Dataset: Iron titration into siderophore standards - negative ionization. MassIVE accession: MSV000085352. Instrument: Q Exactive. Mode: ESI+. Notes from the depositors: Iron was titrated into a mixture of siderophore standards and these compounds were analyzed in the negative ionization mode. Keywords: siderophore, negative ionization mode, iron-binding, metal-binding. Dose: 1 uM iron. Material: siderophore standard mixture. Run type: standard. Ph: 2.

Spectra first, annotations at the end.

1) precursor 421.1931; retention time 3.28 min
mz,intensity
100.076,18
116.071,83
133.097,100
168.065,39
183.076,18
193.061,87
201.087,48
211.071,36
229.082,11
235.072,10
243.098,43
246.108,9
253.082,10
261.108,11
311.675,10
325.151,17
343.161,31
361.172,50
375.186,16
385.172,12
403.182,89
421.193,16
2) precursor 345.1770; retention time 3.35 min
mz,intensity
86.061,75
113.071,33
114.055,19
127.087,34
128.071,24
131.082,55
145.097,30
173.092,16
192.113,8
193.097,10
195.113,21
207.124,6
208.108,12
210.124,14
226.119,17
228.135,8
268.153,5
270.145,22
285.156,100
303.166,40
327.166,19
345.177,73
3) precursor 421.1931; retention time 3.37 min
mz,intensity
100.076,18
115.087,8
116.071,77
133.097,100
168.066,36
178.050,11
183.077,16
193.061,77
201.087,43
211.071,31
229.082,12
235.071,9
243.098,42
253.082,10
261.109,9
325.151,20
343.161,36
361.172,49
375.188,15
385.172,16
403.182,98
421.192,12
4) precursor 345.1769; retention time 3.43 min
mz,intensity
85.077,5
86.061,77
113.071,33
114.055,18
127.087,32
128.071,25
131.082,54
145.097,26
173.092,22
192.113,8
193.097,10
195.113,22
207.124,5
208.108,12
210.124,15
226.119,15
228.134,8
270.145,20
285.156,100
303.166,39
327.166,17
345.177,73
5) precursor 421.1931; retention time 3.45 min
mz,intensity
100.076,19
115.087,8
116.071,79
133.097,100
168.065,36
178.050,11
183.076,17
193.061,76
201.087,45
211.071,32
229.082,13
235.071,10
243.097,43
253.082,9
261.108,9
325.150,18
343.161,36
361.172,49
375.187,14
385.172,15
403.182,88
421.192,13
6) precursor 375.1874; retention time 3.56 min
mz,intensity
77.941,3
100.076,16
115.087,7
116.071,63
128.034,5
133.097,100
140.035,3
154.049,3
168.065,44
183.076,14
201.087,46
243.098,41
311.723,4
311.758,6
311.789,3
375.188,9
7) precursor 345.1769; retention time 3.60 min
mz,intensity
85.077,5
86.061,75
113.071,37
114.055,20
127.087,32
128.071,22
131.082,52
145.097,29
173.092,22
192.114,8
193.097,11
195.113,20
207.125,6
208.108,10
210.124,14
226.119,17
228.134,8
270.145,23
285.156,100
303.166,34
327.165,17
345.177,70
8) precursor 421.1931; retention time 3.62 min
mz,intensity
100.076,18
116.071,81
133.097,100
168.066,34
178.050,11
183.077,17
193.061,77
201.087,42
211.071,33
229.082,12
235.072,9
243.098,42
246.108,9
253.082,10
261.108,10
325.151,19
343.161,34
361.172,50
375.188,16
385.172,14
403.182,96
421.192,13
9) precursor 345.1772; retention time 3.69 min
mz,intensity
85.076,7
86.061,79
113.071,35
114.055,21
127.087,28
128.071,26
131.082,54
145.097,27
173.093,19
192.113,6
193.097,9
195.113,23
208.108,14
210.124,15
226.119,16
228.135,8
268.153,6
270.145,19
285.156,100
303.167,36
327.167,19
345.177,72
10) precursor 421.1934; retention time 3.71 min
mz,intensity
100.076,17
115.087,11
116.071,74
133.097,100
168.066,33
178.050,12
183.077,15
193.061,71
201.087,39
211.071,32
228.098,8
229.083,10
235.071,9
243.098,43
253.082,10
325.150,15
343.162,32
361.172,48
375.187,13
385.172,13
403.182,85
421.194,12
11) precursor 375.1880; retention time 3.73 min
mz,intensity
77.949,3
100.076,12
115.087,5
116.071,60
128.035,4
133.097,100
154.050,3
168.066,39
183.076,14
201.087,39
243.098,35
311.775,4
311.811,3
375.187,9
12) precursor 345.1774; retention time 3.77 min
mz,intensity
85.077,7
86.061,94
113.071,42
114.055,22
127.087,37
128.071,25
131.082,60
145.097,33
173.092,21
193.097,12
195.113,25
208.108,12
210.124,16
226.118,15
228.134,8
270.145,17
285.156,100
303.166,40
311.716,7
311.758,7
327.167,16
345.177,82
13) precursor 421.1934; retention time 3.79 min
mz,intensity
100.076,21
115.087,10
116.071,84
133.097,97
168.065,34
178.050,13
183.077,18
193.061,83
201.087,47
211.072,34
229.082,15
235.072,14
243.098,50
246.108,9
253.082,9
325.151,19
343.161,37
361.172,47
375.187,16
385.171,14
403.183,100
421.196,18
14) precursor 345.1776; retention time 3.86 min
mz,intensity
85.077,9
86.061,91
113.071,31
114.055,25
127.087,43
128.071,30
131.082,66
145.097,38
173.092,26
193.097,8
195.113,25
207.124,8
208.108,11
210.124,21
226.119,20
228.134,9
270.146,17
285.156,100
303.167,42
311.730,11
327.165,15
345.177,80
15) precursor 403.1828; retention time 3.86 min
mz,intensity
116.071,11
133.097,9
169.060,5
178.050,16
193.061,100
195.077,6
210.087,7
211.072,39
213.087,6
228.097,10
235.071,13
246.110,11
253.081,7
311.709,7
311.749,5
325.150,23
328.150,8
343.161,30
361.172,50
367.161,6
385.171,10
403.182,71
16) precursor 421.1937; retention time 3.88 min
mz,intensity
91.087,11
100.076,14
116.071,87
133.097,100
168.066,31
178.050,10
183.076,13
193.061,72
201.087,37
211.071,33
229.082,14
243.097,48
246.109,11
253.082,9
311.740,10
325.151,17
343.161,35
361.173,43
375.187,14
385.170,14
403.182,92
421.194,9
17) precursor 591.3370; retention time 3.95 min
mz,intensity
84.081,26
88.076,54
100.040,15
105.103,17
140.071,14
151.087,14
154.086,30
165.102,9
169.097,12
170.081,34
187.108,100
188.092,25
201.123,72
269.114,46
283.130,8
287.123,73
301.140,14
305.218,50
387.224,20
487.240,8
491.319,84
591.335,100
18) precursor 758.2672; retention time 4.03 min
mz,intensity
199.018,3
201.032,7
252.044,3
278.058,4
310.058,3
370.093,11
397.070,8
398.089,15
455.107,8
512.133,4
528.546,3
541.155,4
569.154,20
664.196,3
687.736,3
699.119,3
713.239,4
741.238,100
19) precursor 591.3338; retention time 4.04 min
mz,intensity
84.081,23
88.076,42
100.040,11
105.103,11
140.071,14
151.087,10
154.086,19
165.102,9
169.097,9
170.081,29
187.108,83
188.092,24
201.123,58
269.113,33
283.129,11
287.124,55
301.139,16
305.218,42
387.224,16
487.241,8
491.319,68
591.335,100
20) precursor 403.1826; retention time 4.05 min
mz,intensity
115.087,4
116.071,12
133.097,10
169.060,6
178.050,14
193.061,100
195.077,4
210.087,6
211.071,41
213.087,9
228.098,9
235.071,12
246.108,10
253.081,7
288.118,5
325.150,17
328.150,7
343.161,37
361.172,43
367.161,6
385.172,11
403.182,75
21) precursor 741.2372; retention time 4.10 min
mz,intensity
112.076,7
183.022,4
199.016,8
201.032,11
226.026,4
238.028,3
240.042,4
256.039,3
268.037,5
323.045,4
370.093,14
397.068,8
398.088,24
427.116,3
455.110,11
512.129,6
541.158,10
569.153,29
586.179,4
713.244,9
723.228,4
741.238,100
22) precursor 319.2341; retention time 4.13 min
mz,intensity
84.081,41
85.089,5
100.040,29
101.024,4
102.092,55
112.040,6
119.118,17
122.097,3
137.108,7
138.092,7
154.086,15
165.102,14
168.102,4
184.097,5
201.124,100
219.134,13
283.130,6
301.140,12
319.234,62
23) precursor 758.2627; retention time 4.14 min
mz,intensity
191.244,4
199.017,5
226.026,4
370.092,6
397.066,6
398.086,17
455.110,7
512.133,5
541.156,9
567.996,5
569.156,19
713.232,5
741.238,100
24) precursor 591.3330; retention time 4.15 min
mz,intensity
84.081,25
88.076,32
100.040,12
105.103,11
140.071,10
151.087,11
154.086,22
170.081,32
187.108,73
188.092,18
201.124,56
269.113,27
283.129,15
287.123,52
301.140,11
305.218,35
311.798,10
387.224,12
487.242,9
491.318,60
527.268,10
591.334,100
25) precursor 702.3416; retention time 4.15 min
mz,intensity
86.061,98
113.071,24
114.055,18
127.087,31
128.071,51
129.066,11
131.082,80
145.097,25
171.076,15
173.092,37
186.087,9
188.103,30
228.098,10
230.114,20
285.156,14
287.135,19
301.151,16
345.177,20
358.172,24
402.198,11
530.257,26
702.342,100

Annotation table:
1 (421.1931): C16H28N4O9, seen as [M+H]+; assigned to Schizokinen, CC(=O)N(O)CCCNC(=O)CC(O)(CC(=O)NCCCN(O)C(C)=O)C(=O)O. Likely class: Fatty Acyls.
Possible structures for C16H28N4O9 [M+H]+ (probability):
  Schizokinen, CC(=O)N(O)CCCNC(=O)CC(O)(CC(=O)NCCCN(O)C(C)=O)C(=O)O, p=0.92
  none of these, p=0.08
Peak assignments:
  421.193 precursor
  403.182 C16H27N4O8+ loss of H2O
  385.172 C16H25N4O7+ loss of 2 H2O
  361.172 C14H25N4O7+ loss of C2H4O2
  343.161 C14H23N4O6+ loss of C2H6O3
  325.151 C14H21N4O5+ loss of C2H8O4
  261.108 C10H17N2O6+ loss of C6H12N2O3
  246.108 C9H16N3O5+ loss of C7H13NO4
  243.098 C10H15N2O5+ loss of C6H14N2O4
  229.082 C9H13N2O5+ loss of C7H16N2O4
  211.071 C9H11N2O4+
  201.087 C8H13N2O4+
  193.061 C9H9N2O3+
  183.076 C8H11N2O3+
  168.065 C8H10NO3+
  133.097 C5H13N2O2+
  116.071 C5H10NO2+
  100.076 C5H10NO+
2 (345.1770): C14H24N4O6, seen as [M+H]+; assigned to Rhodotorulic acid, CC(=O)N(O)CCCC1N=C(O)C(CCCN(O)C(C)=O)N=C1O. Likely class: Carboxylic acids and derivatives. Estimated probability 0.97.
Possible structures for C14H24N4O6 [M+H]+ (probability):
  Rhodotorulic acid, CC(=O)N(O)CCCC1N=C(O)C(CCCN(O)C(C)=O)N=C1O, p=0.97
  none of these, p=0.03
Peak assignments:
  345.177 precursor
  327.166 C14H23N4O5+ loss of H2O
  303.166 C12H23N4O5+ loss of C2H2O
  285.156 C12H21N4O4+ loss of C2H4O2
  270.145 C12H20N3O4+ loss of C2H5NO2
  228.135 C10H18N3O3+ loss of C4H7NO3
  226.119 C10H16N3O3+ loss of C4H9NO3
  210.124 C10H16N3O2+ loss of C4H9NO4
  208.108 C10H14N3O2+ loss of C4H11NO4
  207.124 C10H15N4O+ loss of C4H10O5
  195.113 C10H15N2O2+ loss of C4H10N2O4
  193.097 C10H13N2O2+ loss of C4H12N2O4
  192.113 C10H14N3O+ loss of C4H11NO5
  173.092 C7H13N2O3+ loss of C7H12N2O3
  145.097 C6H13N2O2+
  131.082 C5H11N2O2+
  128.071 C6H10NO2+
  127.087 C6H11N2O+
  114.055 C5H8NO2+
  113.071 C5H9N2O+
  86.061 C4H8NO+
3 (421.1931): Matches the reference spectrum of Schizokinen. Formula C16H28N4O9, ion [M+H]+, structure CC(=O)N(O)CCCNC(=O)CC(O)(CC(=O)NCCCN(O)C(C)=O)C(=O)O. Compound class: Lipids and lipid-like molecules > Fatty Acyls.
Peak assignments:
  421.192 precursor
  403.182 C16H27N4O8+ loss of H2O
  361.172 C14H25N4O7+ loss of C2H4O2
  343.161 C14H23N4O6+ loss of C2H6O3
  325.151 C14H21N4O5+ loss of C2H8O4
  261.109 C10H17N2O6+ loss of C6H12N2O3
  243.098 C10H15N2O5+ loss of C6H14N2O4
  229.082 C9H13N2O5+ loss of C7H16N2O4
  211.071 C9H11N2O4+
  201.087 C8H13N2O4+
  193.061 C9H9N2O3+
  183.077 C8H11N2O3+
  178.050 C9H8NO3+
  168.066 C8H10NO3+
  133.097 C5H13N2O2+
  116.071 C5H10NO2+
  115.087 C5H11N2O+
  100.076 C5H10NO+
4 (345.1769): C14H24N4O6, seen as [M+H]+; assigned to Rhodotorulic acid, CC(=O)N(O)CCCC1N=C(O)C(CCCN(O)C(C)=O)N=C1O. Likely class: Carboxylic acids and derivatives.
Possible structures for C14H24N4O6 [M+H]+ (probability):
  Rhodotorulic acid, CC(=O)N(O)CCCC1N=C(O)C(CCCN(O)C(C)=O)N=C1O, p=0.97
  none of these, p=0.03
Peak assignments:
  345.177 precursor
  327.166 C14H23N4O5+ loss of H2O
  303.166 C12H23N4O5+ loss of C2H2O
  285.156 C12H21N4O4+ loss of C2H4O2
  270.145 C12H20N3O4+ loss of C2H5NO2
  228.134 C10H18N3O3+ loss of C4H7NO3
  226.119 C10H16N3O3+ loss of C4H9NO3
  210.124 C10H16N3O2+ loss of C4H9NO4
  208.108 C10H14N3O2+ loss of C4H11NO4
  195.113 C10H15N2O2+ loss of C4H10N2O4
  193.097 C10H13N2O2+ loss of C4H12N2O4
  192.113 C10H14N3O+ loss of C4H11NO5
  173.092 C7H13N2O3+ loss of C7H12N2O3
  145.097 C6H13N2O2+
  131.082 C5H11N2O2+
  128.071 C6H10NO2+
  127.087 C6H11N2O+
  114.055 C5H8NO2+
  113.071 C5H9N2O+
  86.061 C4H8NO+
  85.077 C4H9N2+
5 (421.1931): [M+H]+ of Schizokinen (C16H28N4O9); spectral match. CC(=O)N(O)CCCNC(=O)CC(O)(CC(=O)NCCCN(O)C(C)=O)C(=O)O.
Peak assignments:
  421.192 precursor
  403.182 C16H27N4O8+ loss of H2O
  361.172 C14H25N4O7+ loss of C2H4O2
  343.161 C14H23N4O6+ loss of C2H6O3
  261.108 C10H17N2O6+ loss of C6H12N2O3
  243.097 C10H15N2O5+ loss of C6H14N2O4
  229.082 C9H13N2O5+ loss of C7H16N2O4
  211.071 C9H11N2O4+
  201.087 C8H13N2O4+
  193.061 C9H9N2O3+
  183.076 C8H11N2O3+
  178.050 C9H8NO3+
  168.065 C8H10NO3+
  133.097 C5H13N2O2+
  116.071 C5H10NO2+
  115.087 C5H11N2O+
  100.076 C5H10NO+
6 (375.1874): Likely formula C15H26N4O7 ([M+H]+, ion C15H27N4O7+).
Possible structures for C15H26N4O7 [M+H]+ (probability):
  CC(=O)N(O)CCCNC(=O)CC(=O)CC(=O)NCCCN(O)C(C)=O (in silico), p=0.22
  none of these, p=0.78
Peak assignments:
  375.188 precursor
  243.098 C10H15N2O5+ loss of C5H12N2O2
  201.087 C8H13N2O4+ loss of C7H14N2O3
  183.076 C8H11N2O3+ loss of C7H16N2O4
  168.065 C8H10NO3+
  133.097 C5H13N2O2+
  128.034 C5H6NO3+
  116.071 C5H10NO2+
  115.087 C5H11N2O+
  100.076 C5H10NO+
7 (345.1769): C14H24N4O6, seen as [M+H]+; assigned to Rhodotorulic acid, CC(=O)N(O)CCCC1N=C(O)C(CCCN(O)C(C)=O)N=C1O. Likely class: Carboxylic acids and derivatives.
Possible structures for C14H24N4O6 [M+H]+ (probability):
  Rhodotorulic acid, CC(=O)N(O)CCCC1N=C(O)C(CCCN(O)C(C)=O)N=C1O, p=0.97
  none of these, p=0.03
Peak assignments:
  345.177 precursor
  303.166 C12H23N4O5+ loss of C2H2O
  285.156 C12H21N4O4+ loss of C2H4O2
  270.145 C12H20N3O4+ loss of C2H5NO2
  228.134 C10H18N3O3+ loss of C4H7NO3
  226.119 C10H16N3O3+ loss of C4H9NO3
  210.124 C10H16N3O2+ loss of C4H9NO4
  208.108 C10H14N3O2+ loss of C4H11NO4
  207.125 C10H15N4O+ loss of C4H10O5
  195.113 C10H15N2O2+ loss of C4H10N2O4
  193.097 C10H13N2O2+ loss of C4H12N2O4
  192.114 C10H14N3O+ loss of C4H11NO5
  173.092 C7H13N2O3+ loss of C7H12N2O3
  145.097 C6H13N2O2+
  131.082 C5H11N2O2+
  128.071 C6H10NO2+
  127.087 C6H11N2O+
  114.055 C5H8NO2+
  113.071 C5H9N2O+
  86.061 C4H8NO+
  85.077 C4H9N2+
8 (421.1931): C16H28N4O9, seen as [M+H]+. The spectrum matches Schizokinen, OC(CC(=O)NCCCN(O)C(C)=O)(CC(=O)NCCCN(O)C(C)=O)C(=O)O (MSI level 2). No standard was run, so an isomer is possible.
Peak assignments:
  421.192 precursor
  403.182 C16H27N4O8+ loss of H2O
  361.172 C14H25N4O7+ loss of C2H4O2
  343.161 C14H23N4O6+ loss of C2H6O3
  325.151 C14H21N4O5+ loss of C2H8O4
  261.108 C10H17N2O6+ loss of C6H12N2O3
  246.108 C9H16N3O5+ loss of C7H13NO4
  243.098 C10H15N2O5+ loss of C6H14N2O4
  229.082 C9H13N2O5+ loss of C7H16N2O4
  211.071 C9H11N2O4+
  201.087 C8H13N2O4+
  193.061 C9H9N2O3+
  183.077 C8H11N2O3+
  178.050 C9H8NO3+
  168.066 C8H10NO3+
  133.097 C5H13N2O2+
  116.071 C5H10NO2+
  100.076 C5H10NO+
9 (345.1772): C14H24N4O6, seen as [M+H]+; assigned to Rhodotorulic acid, CC(=O)N(O)CCCC1N=C(O)C(CCCN(O)C(C)=O)N=C1O. Likely class: Carboxylic acids and derivatives.
Possible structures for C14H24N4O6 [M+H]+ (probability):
  Rhodotorulic acid, CC(=O)N(O)CCCC1N=C(O)C(CCCN(O)C(C)=O)N=C1O, p=0.97
  none of these, p=0.03
Peak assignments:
  345.177 precursor
  327.167 C14H23N4O5+ loss of H2O
  303.167 C12H23N4O5+ loss of C2H2O
  285.156 C12H21N4O4+ loss of C2H4O2
  270.145 C12H20N3O4+ loss of C2H5NO2
  228.135 C10H18N3O3+ loss of C4H7NO3
  226.119 C10H16N3O3+ loss of C4H9NO3
  210.124 C10H16N3O2+ loss of C4H9NO4
  208.108 C10H14N3O2+ loss of C4H11NO4
  195.113 C10H15N2O2+ loss of C4H10N2O4
  193.097 C10H13N2O2+ loss of C4H12N2O4
  192.113 C10H14N3O+ loss of C4H11NO5
  173.093 C7H13N2O3+ loss of C7H12N2O3
  145.097 C6H13N2O2+
  131.082 C5H11N2O2+
  128.071 C6H10NO2+
  127.087 C6H11N2O+
  114.055 C5H8NO2+
  113.071 C5H9N2O+
  86.061 C4H8NO+
  85.076 C4H9N2+
10 (421.1934): Schizokinen, C16H28N4O9, [M+H]+, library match (level 2). SMILES CC(=O)N(O)CCCNC(=O)CC(O)(CC(=O)NCCCN(O)C(C)=O)C(=O)O.
Peak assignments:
  421.194 precursor
  403.182 C16H27N4O8+ loss of H2O
  361.172 C14H25N4O7+ loss of C2H4O2
  343.162 C14H23N4O6+ loss of C2H6O3
  243.098 C10H15N2O5+ loss of C6H14N2O4
  229.083 C9H13N2O5+ loss of C7H16N2O4
  228.098 C9H14N3O4+ loss of C7H15NO5
  211.071 C9H11N2O4+
  201.087 C8H13N2O4+
  193.061 C9H9N2O3+
  183.077 C8H11N2O3+
  178.050 C9H8NO3+
  168.066 C8H10NO3+
  133.097 C5H13N2O2+
  116.071 C5H10NO2+
  115.087 C5H11N2O+
  100.076 C5H10NO+
11 (375.1880): Likely formula C15H26N4O7 ([M+H]+, ion C15H27N4O7+). Estimated probability 0.97.
Possible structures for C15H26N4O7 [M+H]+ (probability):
  CC(=O)N(O)CCCNC(=O)CC(=O)CC(=O)NCCCN(O)C(C)=O (in silico), p=0.22
  none of these, p=0.78
Peak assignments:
  375.187 precursor
  243.098 C10H15N2O5+ loss of C5H12N2O2
  201.087 C8H13N2O4+ loss of C7H14N2O3
  183.076 C8H11N2O3+ loss of C7H16N2O4
  168.066 C8H10NO3+
  133.097 C5H13N2O2+
  116.071 C5H10NO2+
  115.087 C5H11N2O+
  100.076 C5H10NO+
12 (345.1774): C14H24N4O6, seen as [M+H]+; assigned to Rhodotorulic acid, CC(=O)N(O)CCCC1N=C(O)C(CCCN(O)C(C)=O)N=C1O. Estimated probability 0.96.
Possible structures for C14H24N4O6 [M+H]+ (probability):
  Rhodotorulic acid, CC(=O)N(O)CCCC1N=C(O)C(CCCN(O)C(C)=O)N=C1O, p=0.96
  none of these, p=0.04
Peak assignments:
  345.177 precursor
  327.167 C14H23N4O5+ loss of H2O
  303.166 C12H23N4O5+ loss of C2H2O
  285.156 C12H21N4O4+ loss of C2H4O2
  270.145 C12H20N3O4+ loss of C2H5NO2
  228.134 C10H18N3O3+ loss of C4H7NO3
  226.118 C10H16N3O3+ loss of C4H9NO3
  210.124 C10H16N3O2+ loss of C4H9NO4
  208.108 C10H14N3O2+ loss of C4H11NO4
  195.113 C10H15N2O2+ loss of C4H10N2O4
  193.097 C10H13N2O2+ loss of C4H12N2O4
  173.092 C7H13N2O3+ loss of C7H12N2O3
  145.097 C6H13N2O2+
  131.082 C5H11N2O2+
  128.071 C6H10NO2+
  127.087 C6H11N2O+
  114.055 C5H8NO2+
  113.071 C5H9N2O+
  86.061 C4H8NO+
  85.077 C4H9N2+
13 (421.1934): Formula C16H28N4O9, ion [M+H]+. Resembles Schizokinen (C(O)(CC(=O)NCCCN(O)C(C)=O)(CC(=O)NCCCN(O)C(C)=O)C(=O)O) but not peak for peak; possibly an isomer.
Peak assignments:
  421.196 precursor
  403.183 C16H27N4O8+ loss of H2O
  361.172 C14H25N4O7+ loss of C2H4O2
  343.161 C14H23N4O6+ loss of C2H6O3
  325.151 C14H21N4O5+ loss of C2H8O4
  246.108 C9H16N3O5+ loss of C7H13NO4
  243.098 C10H15N2O5+ loss of C6H14N2O4
  229.082 C9H13N2O5+ loss of C7H16N2O4
  211.072 C9H11N2O4+
  201.087 C8H13N2O4+
  193.061 C9H9N2O3+
  183.077 C8H11N2O3+
  178.050 C9H8NO3+
  168.065 C8H10NO3+
  133.097 C5H13N2O2+
  116.071 C5H10NO2+
  115.087 C5H11N2O+
  100.076 C5H10NO+
14 (345.1776): C14H24N4O6, seen as [M+H]+; assigned to Rhodotorulic acid, CC(=O)N(O)CCCC1N=C(O)C(CCCN(O)C(C)=O)N=C1O. Likely class: Carboxylic acids and derivatives. Estimated probability 0.95.
Possible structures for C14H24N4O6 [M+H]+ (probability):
  Rhodotorulic acid, CC(=O)N(O)CCCC1N=C(O)C(CCCN(O)C(C)=O)N=C1O, p=0.95
  none of these, p=0.05
Peak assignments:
  345.177 precursor
  303.167 C12H23N4O5+ loss of C2H2O
  285.156 C12H21N4O4+ loss of C2H4O2
  270.146 C12H20N3O4+ loss of C2H5NO2
  228.134 C10H18N3O3+ loss of C4H7NO3
  226.119 C10H16N3O3+ loss of C4H9NO3
  210.124 C10H16N3O2+ loss of C4H9NO4
  208.108 C10H14N3O2+ loss of C4H11NO4
  207.124 C10H15N4O+ loss of C4H10O5
  195.113 C10H15N2O2+ loss of C4H10N2O4
  193.097 C10H13N2O2+ loss of C4H12N2O4
  173.092 C7H13N2O3+ loss of C7H12N2O3
  145.097 C6H13N2O2+
  131.082 C5H11N2O2+
  128.071 C6H10NO2+
  127.087 C6H11N2O+
  114.055 C5H8NO2+
  113.071 C5H9N2O+
  86.061 C4H8NO+
  85.077 C4H9N2+
15 (403.1828): Likely formula C16H26N4O8 ([M+H]+, ion C16H27N4O8+). Estimated probability 0.90.
Possible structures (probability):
  CC(=O)N(O)CCCNC(=O)CC1(O)CC(=O)N(CCCN(O)C(C)=O)C1=O as [M+H]+, p=0.50
  Schizokinen, CC(=O)N(O)CCCNC(=O)CC(O)(CC(=O)NCCCN(O)C(C)=O)C(=O)O as [M+H-H2O]+, p=0.25
  none of these, p=0.25
Peak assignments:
  403.182 precursor
  367.161 C16H23N4O6+ loss of 2 H2O
  361.172 C14H25N4O7+ loss of C2H2O
  343.161 C14H23N4O6+ loss of C2H4O2
  328.150 C14H22N3O6+ loss of C2H5NO2
  325.150 C14H21N4O5+ loss of C2H6O3
  253.081 C11H13N2O5+ loss of C5H14N2O3
  228.097 C9H14N3O4+ loss of C7H13NO4
  213.087 C9H13N2O4+ loss of C7H14N2O4
  211.072 C9H11N2O4+ loss of C7H16N2O4
  210.087 C9H12N3O3+ loss of C7H15NO5
  195.077 C9H11N2O3+
  193.061 C9H9N2O3+
  178.050 C9H8NO3+
  169.060 C7H9N2O3+
  133.097 C5H13N2O2+
  116.071 C5H10NO2+
16 (421.1937): Level 3: C16H28N4O9 | [M+H]+ | Schizokinen or isomer | C(CNC(=O)CC(O)(CC(=O)NCCCN(O)C(C)=O)C(=O)O)CN(O)C(C)=O.
Peak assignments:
  421.194 precursor
  403.182 C16H27N4O8+ loss of H2O
  361.173 C14H25N4O7+ loss of C2H4O2
  343.161 C14H23N4O6+ loss of C2H6O3
  325.151 C14H21N4O5+ loss of C2H8O4
  246.109 C9H16N3O5+ loss of C7H13NO4
  243.097 C10H15N2O5+ loss of C6H14N2O4
  229.082 C9H13N2O5+ loss of C7H16N2O4
  211.071 C9H11N2O4+
  201.087 C8H13N2O4+
  193.061 C9H9N2O3+
  183.076 C8H11N2O3+
  178.050 C9H8NO3+
  168.066 C8H10NO3+
  133.097 C5H13N2O2+
  116.071 C5H10NO2+
  100.076 C5H10NO+
17 (591.3370): Likely formula C25H46N6O10 ([M+H]+, ion C25H47N6O10+). Likely class: Fatty Acyls. Estimated probability 0.97.
Possible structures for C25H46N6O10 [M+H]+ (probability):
  NCCCCN(O)C(=O)CCC(O)=NCCCCCN(O)C(=O)CCC(O)=NCCCCN(O)C(=O)CCC(=O)O (in silico), p=0.17
  none of these, p=0.83
Peak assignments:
  591.335 precursor
  491.319 C21H43N6O7+ loss of C4H4O3
  487.240 C21H35N4O9+ loss of C4H12N2O
  387.224 C17H31N4O6+
  305.218 C13H29N4O4+
  301.140 C13H21N2O6+
  287.123 C12H19N2O6+
  201.123 C9H17N2O3+
  188.092 C8H14NO4+
  187.108 C8H15N2O3+
  170.081 C8H12NO3+
  169.097 C8H13N2O2+
  165.102 C9H13N2O+
  154.086 C8H12NO2+
  151.087 C8H11N2O+
  140.071 C7H10NO2+
  105.103 C4H13N2O+
  100.040 C4H6NO2+
  88.076 C4H10NO+
  84.081 C5H10N+
18 (758.2672): No confident match or formula.
19 (591.3338): The ion is C25H47N6O10+.
Peak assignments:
  591.335 precursor
  491.319 C21H43N6O7+ loss of C4H4O3
  487.241 C21H35N4O9+ loss of C4H12N2O
  387.224 C17H31N4O6+
  305.218 C13H29N4O4+
  301.139 C13H21N2O6+
  287.124 C12H19N2O6+
  283.129 C13H19N2O5+
  269.113 C12H17N2O5+
  201.123 C9H17N2O3+
  188.092 C8H14NO4+
  187.108 C8H15N2O3+
  170.081 C8H12NO3+
  169.097 C8H13N2O2+
  165.102 C9H13N2O+
  154.086 C8H12NO2+
  151.087 C8H11N2O+
  140.071 C7H10NO2+
  105.103 C4H13N2O+
  100.040 C4H6NO2+
  88.076 C4H10NO+
  84.081 C5H10N+
20 (403.1826): Likely formula C16H26N4O8 ([M+H]+, ion C16H27N4O8+). Estimated probability 0.90.
Possible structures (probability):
  CC(=O)N(O)CCCNC(=O)CC1(O)CC(=O)N(CCCN(O)C(C)=O)C1=O as [M+H]+, p=0.50
  Schizokinen, CC(=O)N(O)CCCNC(=O)CC(O)(CC(=O)NCCCN(O)C(C)=O)C(=O)O as [M+H-H2O]+, p=0.25
  none of these, p=0.25
Peak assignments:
  403.182 precursor
  385.172 C16H25N4O7+ loss of H2O
  367.161 C16H23N4O6+ loss of 2 H2O
  361.172 C14H25N4O7+ loss of C2H2O
  343.161 C14H23N4O6+ loss of C2H4O2
  328.150 C14H22N3O6+ loss of C2H5NO2
  325.150 C14H21N4O5+ loss of C2H6O3
  288.118 C11H18N3O6+ loss of C5H9NO2
  253.081 C11H13N2O5+ loss of C5H14N2O3
  246.108 C9H16N3O5+ loss of C7H11NO3
  228.098 C9H14N3O4+ loss of C7H13NO4
  213.087 C9H13N2O4+ loss of C7H14N2O4
  211.071 C9H11N2O4+ loss of C7H16N2O4
  210.087 C9H12N3O3+ loss of C7H15NO5
  195.077 C9H11N2O3+
  193.061 C9H9N2O3+
  178.050 C9H8NO3+
  169.060 C7H9N2O3+
  133.097 C5H13N2O2+
  116.071 C5H10NO2+
  115.087 C5H11N2O+
21 (741.2372): Precursor ion composition C40H31F2N8O5+; no structure assigned. Co-elutes with 23, which gives this ion as a fragment: possibly formed in the source.
Peak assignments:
  741.238 precursor
  723.228 C40H29F2N8O4+ loss of H2O
  713.244 C39H31F2N8O4+ loss of CO
  398.088 C21H12N5O4+
  370.093 C20H12N5O3+
  268.037 C10H7FN3O5+
  199.016 C4H5F2N2O5+
  112.076 C6H10NO+
22 (319.2341): Likely formula C14H30N4O4 ([M+H]+, ion C14H31N4O4+). Estimated probability 0.93.
Possible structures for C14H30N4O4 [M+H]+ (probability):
  NCCCCCN(O)C(=O)CCC(=O)NCCCCCNO (in silico), p=0.17
  NCCCCCN(O)C(=O)CCC(=O)N(O)CCCCCN (in silico), p=0.04
  none of these, p=0.79
Peak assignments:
  319.234 precursor
  219.134 C9H19N2O4+ loss of C5H12N2
  201.124 C9H17N2O3+ loss of C5H14N2O
  168.102 C9H14NO2+ loss of C5H17N3O2
  165.102 C9H13N2O+ loss of C5H18N2O3
  154.086 C8H12NO2+ loss of C6H19N3O2
  138.092 C8H12NO+ loss of C6H19N3O3
  137.108 C8H13N2+ loss of C6H18N2O4
  119.118 C5H15N2O+
  112.040 C5H6NO2+
  102.092 C5H12NO+
  100.040 C4H6NO2+
  84.081 C5H10N+
23 (758.2627): Not annotated.
24 (591.3330): Likely formula C25H46N6O10 ([M+H]+, ion C25H47N6O10+). Likely class: Fatty Acyls.
Possible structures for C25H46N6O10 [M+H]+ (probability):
  NCCCCN(O)C(=O)CCC(O)=NCCCCCN(O)C(=O)CCC(O)=NCCCCN(O)C(=O)CCC(=O)O (in silico), p=0.17
  none of these, p=0.83
Peak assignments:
  591.334 precursor
  491.318 C21H43N6O7+ loss of C4H4O3
  387.224 C17H31N4O6+
  305.218 C13H29N4O4+
  301.140 C13H21N2O6+
  287.123 C12H19N2O6+
  283.129 C13H19N2O5+
  269.113 C12H17N2O5+
  201.124 C9H17N2O3+
  188.092 C8H14NO4+
  187.108 C8H15N2O3+
  170.081 C8H12NO3+
  154.086 C8H12NO2+
  151.087 C8H11N2O+
  140.071 C7H10NO2+
  105.103 C4H13N2O+
  100.040 C4H6NO2+
  88.076 C4H10NO+
  84.081 C5H10N+
25 (702.3416): Likely formula C28H47N9O12 ([M+H]+, ion C28H48N9O12+). Likely class: Carboxylic acids and derivatives. Estimated probability 0.97.
Possible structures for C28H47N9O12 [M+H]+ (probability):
  CC(=O)N(O)CCCC1NC(=O)CNC(=O)CNC(=O)C(C)NC(=O)C(CCCN(O)C(C)=O)NC(=O)C(CCCN(O)C(C)=O)NC1=O (in silico), p=0.15
  CC(=O)N(O)CCCC1N=C(O)CN=C(O)C(C)N=C(O)CN=C(O)C(CCCN(O)C(C)=O)N=C(O)C(CCCN(O)C(C)=O)N=C1O, p=0.05
  none of these, p=0.80
Peak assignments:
  702.342 precursor
  530.257 C21H36N7O9+ loss of C7H12N2O3
  345.177 C14H25N4O6+
  301.151 C12H21N4O5+
  287.135 C11H19N4O5+
  285.156 C12H21N4O4+
  230.114 C9H16N3O4+
  228.098 C9H14N3O4+
  188.103 C7H14N3O3+
  186.087 C7H12N3O3+
  173.092 C7H13N2O3+
  171.076 C7H11N2O3+
  145.097 C6H13N2O2+
  131.082 C5H11N2O2+
  129.066 C5H9N2O2+
  128.071 C6H10NO2+
  127.087 C6H11N2O+
  114.055 C5H8NO2+
  113.071 C5H9N2O+
  86.061 C4H8NO+
